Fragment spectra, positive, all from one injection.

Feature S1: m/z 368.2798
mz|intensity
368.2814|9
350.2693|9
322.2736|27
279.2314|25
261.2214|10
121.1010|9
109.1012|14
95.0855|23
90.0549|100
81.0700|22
The ion is C21H38NO4+. Likely class: Carboxylic acids and derivatives. (p = 1.00). RT = 4.3 min.
Fragment ions: 368.2814 C21H38NO4+ precursor; 350.2693 C21H36NO3+ (H2O lost); 322.2736 C20H36NO2+ (CH2O2 lost); 279.2314 C18H31O2+ (C3H7NO2 lost); 261.2214 C18H29O+; 121.1010 C9H13+; 109.1012 C8H13+; 95.0855 C7H11+; 90.0549 C3H8NO2+; 81.0700 C6H9+

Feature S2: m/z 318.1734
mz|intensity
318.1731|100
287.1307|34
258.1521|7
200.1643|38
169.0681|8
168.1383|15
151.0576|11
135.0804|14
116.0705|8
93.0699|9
C15H28NO4S+; most likely C15H27NO4S as [M+H]+. No structure assigned. (p = 0.99). RT = 4.3 min.
Fragment ions: 318.1731 C15H28NO4S+ precursor; 287.1307 C14H23O4S+ (CH5N lost); 258.1521 C13H24NO2S+ (C2H4O2 lost); 200.1643 C11H22NO2+; 169.0681 C9H13OS+; 168.1383 C10H18NO+; 151.0576 C9H11S+; 135.0804 C9H11O+; 116.0705 C5H10NO2+; 93.0699 C7H9+

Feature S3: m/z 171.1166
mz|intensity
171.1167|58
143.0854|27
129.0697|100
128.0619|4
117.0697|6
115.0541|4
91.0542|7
The ion is C13H15+. (p = 0.99). RT = 4.2 min.
Fragment ions: 171.1167 C13H15+ precursor; 143.0854 C11H11+ (C2H4 lost); 129.0697 C10H9+ (C3H6 lost); 117.0697 C9H9+ (C4H6 lost); 115.0541 C9H7+ (C4H8 lost); 91.0542 C7H7+ (C6H8 lost)

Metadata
Organism: Pseudomonas
MS platform: Q Exactive
Fraction: 16
Project: Fractions Pseudomonas
Tags: Bioactivity guided fractionation
